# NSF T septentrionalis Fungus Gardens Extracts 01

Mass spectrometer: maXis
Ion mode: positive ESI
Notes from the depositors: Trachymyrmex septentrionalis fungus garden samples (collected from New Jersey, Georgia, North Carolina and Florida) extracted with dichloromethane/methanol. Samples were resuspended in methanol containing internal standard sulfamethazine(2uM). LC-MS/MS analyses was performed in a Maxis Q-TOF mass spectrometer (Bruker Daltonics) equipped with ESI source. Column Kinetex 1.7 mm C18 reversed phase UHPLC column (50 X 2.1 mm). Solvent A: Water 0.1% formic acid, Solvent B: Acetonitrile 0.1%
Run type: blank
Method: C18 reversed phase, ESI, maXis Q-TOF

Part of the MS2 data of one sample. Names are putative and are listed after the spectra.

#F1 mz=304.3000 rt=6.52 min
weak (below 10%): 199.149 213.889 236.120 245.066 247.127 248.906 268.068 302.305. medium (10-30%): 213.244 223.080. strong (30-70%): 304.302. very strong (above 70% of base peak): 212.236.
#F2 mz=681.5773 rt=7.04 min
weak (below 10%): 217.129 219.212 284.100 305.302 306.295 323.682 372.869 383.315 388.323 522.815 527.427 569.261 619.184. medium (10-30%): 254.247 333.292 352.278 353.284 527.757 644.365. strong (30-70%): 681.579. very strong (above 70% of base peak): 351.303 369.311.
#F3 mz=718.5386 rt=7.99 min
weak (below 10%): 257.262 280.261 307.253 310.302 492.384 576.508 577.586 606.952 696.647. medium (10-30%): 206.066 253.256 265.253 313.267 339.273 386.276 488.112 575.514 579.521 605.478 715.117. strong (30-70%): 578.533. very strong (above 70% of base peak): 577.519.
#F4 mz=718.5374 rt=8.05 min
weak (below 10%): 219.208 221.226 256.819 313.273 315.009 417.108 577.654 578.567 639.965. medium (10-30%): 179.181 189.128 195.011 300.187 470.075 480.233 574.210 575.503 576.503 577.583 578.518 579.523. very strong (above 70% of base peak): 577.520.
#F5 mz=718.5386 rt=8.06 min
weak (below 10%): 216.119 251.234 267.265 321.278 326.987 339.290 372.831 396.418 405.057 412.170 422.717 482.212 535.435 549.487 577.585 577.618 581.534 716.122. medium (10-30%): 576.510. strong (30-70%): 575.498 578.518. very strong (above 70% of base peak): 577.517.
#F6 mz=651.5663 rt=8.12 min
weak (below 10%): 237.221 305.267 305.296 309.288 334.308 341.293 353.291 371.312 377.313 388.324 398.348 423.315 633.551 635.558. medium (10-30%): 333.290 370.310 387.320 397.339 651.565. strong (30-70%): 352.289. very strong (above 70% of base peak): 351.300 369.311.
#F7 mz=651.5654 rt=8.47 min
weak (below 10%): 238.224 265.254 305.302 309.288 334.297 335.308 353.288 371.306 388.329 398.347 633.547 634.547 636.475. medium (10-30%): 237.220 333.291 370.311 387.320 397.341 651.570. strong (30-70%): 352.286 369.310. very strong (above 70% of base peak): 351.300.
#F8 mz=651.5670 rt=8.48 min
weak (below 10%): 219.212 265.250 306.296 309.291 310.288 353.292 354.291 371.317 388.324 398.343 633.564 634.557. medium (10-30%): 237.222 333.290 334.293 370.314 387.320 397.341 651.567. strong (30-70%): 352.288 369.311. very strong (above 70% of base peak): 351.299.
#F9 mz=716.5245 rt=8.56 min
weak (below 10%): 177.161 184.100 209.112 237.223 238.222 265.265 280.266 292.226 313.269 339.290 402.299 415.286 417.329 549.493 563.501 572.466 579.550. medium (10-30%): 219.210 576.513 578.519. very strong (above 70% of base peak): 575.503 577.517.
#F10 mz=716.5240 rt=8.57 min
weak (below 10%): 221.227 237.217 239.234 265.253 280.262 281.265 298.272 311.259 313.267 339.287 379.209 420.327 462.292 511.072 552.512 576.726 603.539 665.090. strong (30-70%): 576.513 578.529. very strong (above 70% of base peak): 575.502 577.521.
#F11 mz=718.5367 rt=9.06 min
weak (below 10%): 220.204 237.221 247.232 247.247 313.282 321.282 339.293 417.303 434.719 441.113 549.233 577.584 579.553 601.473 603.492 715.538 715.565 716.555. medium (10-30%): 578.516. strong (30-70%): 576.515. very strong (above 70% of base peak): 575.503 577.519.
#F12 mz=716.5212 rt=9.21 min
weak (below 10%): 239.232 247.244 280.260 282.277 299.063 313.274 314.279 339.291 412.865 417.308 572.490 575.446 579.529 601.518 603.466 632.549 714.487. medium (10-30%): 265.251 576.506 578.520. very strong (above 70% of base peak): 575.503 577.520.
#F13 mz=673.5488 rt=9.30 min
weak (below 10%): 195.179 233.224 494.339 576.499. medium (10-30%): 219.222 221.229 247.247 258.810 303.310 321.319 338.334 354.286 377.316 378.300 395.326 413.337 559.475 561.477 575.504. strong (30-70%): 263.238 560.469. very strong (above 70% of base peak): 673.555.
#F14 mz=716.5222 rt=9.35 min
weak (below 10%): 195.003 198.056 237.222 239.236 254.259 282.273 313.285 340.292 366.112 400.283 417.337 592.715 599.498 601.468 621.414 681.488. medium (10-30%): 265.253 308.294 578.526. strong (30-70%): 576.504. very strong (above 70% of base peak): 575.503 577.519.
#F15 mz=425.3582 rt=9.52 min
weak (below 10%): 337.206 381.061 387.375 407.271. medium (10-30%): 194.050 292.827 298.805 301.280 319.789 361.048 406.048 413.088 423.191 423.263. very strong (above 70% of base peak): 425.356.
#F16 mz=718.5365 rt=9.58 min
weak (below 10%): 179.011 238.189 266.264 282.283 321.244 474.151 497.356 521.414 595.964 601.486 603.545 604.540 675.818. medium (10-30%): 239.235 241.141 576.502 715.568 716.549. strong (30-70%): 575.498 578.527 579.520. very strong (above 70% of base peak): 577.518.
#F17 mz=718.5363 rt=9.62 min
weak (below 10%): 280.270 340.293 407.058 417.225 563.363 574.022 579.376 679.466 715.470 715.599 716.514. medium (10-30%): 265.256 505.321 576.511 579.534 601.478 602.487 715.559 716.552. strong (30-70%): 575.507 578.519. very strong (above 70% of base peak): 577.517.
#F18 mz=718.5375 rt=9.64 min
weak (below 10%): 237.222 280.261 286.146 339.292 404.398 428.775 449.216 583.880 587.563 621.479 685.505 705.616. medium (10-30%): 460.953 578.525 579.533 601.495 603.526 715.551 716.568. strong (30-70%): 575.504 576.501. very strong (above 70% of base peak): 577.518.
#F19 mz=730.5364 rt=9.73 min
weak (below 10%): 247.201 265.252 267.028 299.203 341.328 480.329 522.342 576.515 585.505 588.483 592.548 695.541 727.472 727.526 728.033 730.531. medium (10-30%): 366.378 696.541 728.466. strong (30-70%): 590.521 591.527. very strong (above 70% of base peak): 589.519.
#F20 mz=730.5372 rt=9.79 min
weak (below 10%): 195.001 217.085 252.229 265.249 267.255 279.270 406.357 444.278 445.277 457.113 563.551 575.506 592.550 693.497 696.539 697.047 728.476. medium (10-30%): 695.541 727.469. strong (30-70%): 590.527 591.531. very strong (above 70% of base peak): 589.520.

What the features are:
F1 (304.3000): The ion is C21H38N+. Class: Benzene and substituted derivatives.
Fragment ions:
- m/z 212.236 C14H30N+ (C7H8 lost)
- m/z 304.302 C21H38N+ (precursor)
F2 (681.5773): The ion is C40H77N2O6+. Class: Carboxylic acids and derivatives.
Fragment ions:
- m/z 219.212 C16H27+
- m/z 254.247 C16H32NO+
- m/z 351.303 C26H39+
- m/z 353.284 C25H37O+
- m/z 369.311 C21H41N2O3+
- m/z 383.315 C23H43O4+
- m/z 681.579 C40H77N2O6+ (precursor)
Ranked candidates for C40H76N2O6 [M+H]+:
- CCCCCCCCCCCCCC(CC(=O)NC(CCCN)C(=O)O)OC(=O)C(O)CCCCCCCCC1CC1CCCCCC (0.20)
- CCCCCCCCCCCCCC(CC(=O)NC(CCCN)C(=O)O)OC(=O)CC(O)CCCCCCCC1CC1CCCCCC (0.07)
- other (0.73)
F3 (718.5386): PE 34:1, C39H76NO8P, [M+H]+; phosphatidylethanolamine by its class-specific fragments. Only the total of carbons and double bonds is known.
Fragment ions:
- m/z 265.253 C18H33O+
- m/z 575.514 C34H72O4P+ (C5H5NO4 lost)
- m/z 576.508 C33H71NO4P+ (C6H6O4 lost)
- m/z 577.519 C37H69O4+ (C2H8NO4P lost)
F4 (718.5374): phosphatidylethanolamine; PE 34:1; C39H76NO8P; [M+H]+. Only the total of carbons and double bonds is known.
Fragment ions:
- m/z 221.226 C16H29+
- m/z 313.273 C19H37O3+
- m/z 575.503 C37H67O4+ (C2H10NO4P lost)
- m/z 577.520 C37H69O4+ (C2H8NO4P lost)
F5 (718.5386): phosphatidylethanolamine; PE 34:1; C39H76NO8P; [M+H]+. Only the total of carbons and double bonds is known.
Fragment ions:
- m/z 321.278 C21H37O2+
- m/z 339.290 C21H39O3+
- m/z 396.418 C26H54NO+
- m/z 535.435 C33H59O5+ (C6H18NO3P lost)
- m/z 549.487 C35H65O4+ (C4H12NO4P lost)
- m/z 576.510 C33H71NO4P+ (C6H6O4 lost)
- m/z 577.517 C37H69O4+ (C2H8NO4P lost)
F6 (651.5663): Ion C39H75N2O5+, likely [M+H]+ of C39H74N2O5; structure open. Class: Carboxylic acids and derivatives. (p = 0.97).
Fragment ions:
- m/z 237.221 C16H29O+
- m/z 333.290 C21H37N2O+
- m/z 351.300 C21H39N2O2+
- m/z 369.311 C21H41N2O3+
- m/z 387.320 C21H43N2O4+
- m/z 651.565 C39H75N2O5+ (precursor)
Ranked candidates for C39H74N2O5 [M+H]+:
- CCCCCCCCC=CCCCCCCCC(=O)OC(CCCCCCCCCCCCC)CC(=O)NC(CCCN)C(=O)O (in silico) (0.08)
- CCCCCCCCC=CCCCCCCCC(=O)OC(CCCCCCCC)CCCCCCC(=O)NC(CCCN)C(=O)O (0.07)
- other (0.85)
F7 (651.5654): Ion C39H75N2O5+, likely [M+H]+ of C39H74N2O5; structure open. Class: Carboxylic acids and derivatives.
Fragment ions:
- m/z 237.220 C16H29O+
- m/z 333.291 C21H37N2O+
- m/z 351.300 C21H39N2O2+
- m/z 352.286 C21H38NO3+
- m/z 369.310 C21H41N2O3+
- m/z 387.320 C21H43N2O4+
- m/z 397.341 C23H45N2O3+
- m/z 651.570 C39H75N2O5+ (precursor)
Ranked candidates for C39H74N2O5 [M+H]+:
- CCCCCCCCC=CCCCCCCCC(=O)OC(CCCCCCCCCCCCC)CC(=O)NC(CCCN)C(=O)O (in silico) (0.08)
- CCCCCCCCC=CCCCCCCCC(=O)OC(CCCCCCCC)CCCCCCC(=O)NC(CCCN)C(=O)O (0.07)
- other (0.85)
F8 (651.5670): Ion C39H75N2O5+, likely [M+H]+ of C39H74N2O5; structure open. Class: Carboxylic acids and derivatives. (p = 0.98).
Fragment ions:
- m/z 309.291 C19H37N2O+
- m/z 333.290 C21H37N2O+
- m/z 351.299 C21H39N2O2+
- m/z 352.288 C24H36N2+•
- m/z 369.311 C21H41N2O3+
- m/z 387.320 C21H43N2O4+
- m/z 397.341 C23H45N2O3+
- m/z 651.567 C39H75N2O5+ (precursor)
Ranked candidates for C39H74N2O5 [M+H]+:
- CCCCCCCCC=CCCCCCCCC(=O)OC(CCCCCCCCCCCCC)CC(=O)NC(CCCN)C(=O)O (in silico) (0.08)
- CCCCCCCCC=CCCCCCCCC(=O)OC(CCCCCCCC)CCCCCCC(=O)NC(CCCN)C(=O)O (0.07)
- other (0.85)
F9 (716.5245): [M+H]+ of PE 34:2, C39H74NO8P (rule-based lipid annotation). Sum composition; the individual chains are not resolved.
Fragment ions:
- m/z 219.210 C16H27+
- m/z 292.226 C18H30NO2+
- m/z 339.290 C21H39O3+
- m/z 563.501 C36H67O4+ (C3H8NO4P lost)
- m/z 572.466 C36H62NO4+ (C3H13O4P lost)
- m/z 575.503 C37H67O4+ (C2H8NO4P lost)
- m/z 576.513 C33H71NO4P+ (C6H4O4 lost)
- m/z 577.517 C37H69O4+ (C2H6NO4P lost)
F10 (716.5240): phosphatidylethanolamine; PE 34:2; C39H74NO8P; [M+H]+.
Fragment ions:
- m/z 265.253 C18H33O+
- m/z 311.259 C19H35O3+
- m/z 552.512 C38H66NO+ (CH9O7P lost)
- m/z 575.502 C37H67O4+ (C2H8NO4P lost)
- m/z 576.513 C33H71NO4P+ (C6H4O4 lost)
- m/z 577.521 C37H69O4+ (C2H6NO4P lost)
F11 (718.5367): Level 3: PE 34:1 | C39H76NO8P | [M+H]+. Sum composition; the individual chains are not resolved.
Fragment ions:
- m/z 237.221 C16H29O+
- m/z 575.503 C37H67O4+ (C2H10NO4P lost)
- m/z 577.519 C37H69O4+ (C2H8NO4P lost)
- m/z 578.516 C36H68NO4+ (C3H9O4P lost)
- m/z 601.473 C38H66O3P+ (CH11NO5 lost)
F12 (716.5212): phosphatidylethanolamine; PE 34:2; C39H74NO8P; [M+H]+. Sum composition; the individual chains are not resolved.
Fragment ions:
- m/z 265.251 C18H33O+
- m/z 313.274 C19H37O3+
- m/z 575.503 C37H67O4+ (C2H8NO4P lost)
- m/z 577.520 C37H69O4+ (C2H6NO4P lost)
F13 (673.5488): No annotation.
F14 (716.5222): Level 3: PE 34:2 | C39H74NO8P | [M+H]+.
Fragment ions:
- m/z 239.236 C16H31O+
- m/z 265.253 C18H33O+
- m/z 308.294 C20H38NO+
- m/z 400.283 C18H43NO6P+
- m/z 417.337 C27H45O3+
- m/z 575.503 C37H67O4+ (C2H8NO4P lost)
- m/z 577.519 C37H69O4+ (C2H6NO4P lost)
F15 (425.3582): Not annotated.
F16 (718.5365): Lipid: PE 34:1 (C39H76NO8P, [M+H]+). Only the total of carbons and double bonds is known.
Fragment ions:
- m/z 179.011 C5H8O5P+
- m/z 321.244 C20H33O3+
- m/z 577.518 C37H69O4+ (C2H8NO4P lost)
- m/z 578.527 C33H73NO4P+ (C6H4O4 lost)
- m/z 603.545 C36H76O4P+ (C3HNO4 lost)
- m/z 604.540 C35H75NO4P+ (C4H2O4 lost)
F17 (718.5363): [M+H]+ of PE 34:1, C39H76NO8P (rule-based lipid annotation). Sum composition; the individual chains are not resolved.
Fragment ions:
- m/z 576.511 C33H71NO4P+ (C6H6O4 lost)
- m/z 577.517 C37H69O4+ (C2H8NO4P lost)
- m/z 579.534 C37H71O4+ (C2H6NO4P lost)
- m/z 602.487 C38H66O5+•
F18 (718.5375): Level 3: PE 34:1 | C39H76NO8P | [M+H]+. Only the total of carbons and double bonds is known.
Fragment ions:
- m/z 237.222 C16H29O+
- m/z 575.504 C37H67O4+ (C2H10NO4P lost)
- m/z 577.518 C37H69O4+ (C2H8NO4P lost)
- m/z 578.525 C33H73NO4P+ (C6H4O4 lost)
- m/z 579.533 C37H71O4+ (C2H6NO4P lost)
- m/z 587.563 C36H75O5+ (C3H2NO3P lost)
- m/z 601.495 C35H70O5P+ (C4H7NO3 lost)
F19 (730.5364): Lipid: PE 35:2 (C40H76NO8P, [M+H]+). Sum composition; the individual chains are not resolved.
Fragment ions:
- m/z 265.252 C18H33O+
- m/z 589.519 C38H69O4+ (C2H8NO4P lost)
- m/z 730.531 C40H77NO8P+ (precursor)
F20 (730.5372): Fragments are those of a phosphatidylethanolamine. Mass fits PE 35:2, C40H76NO8P, as [M+H]+.
Fragment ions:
- m/z 217.085 C13H13O3+
- m/z 589.520 C38H69O4+ (C2H8NO4P lost)
- m/z 590.527 C34H73NO4P+ (C6H4O4 lost)
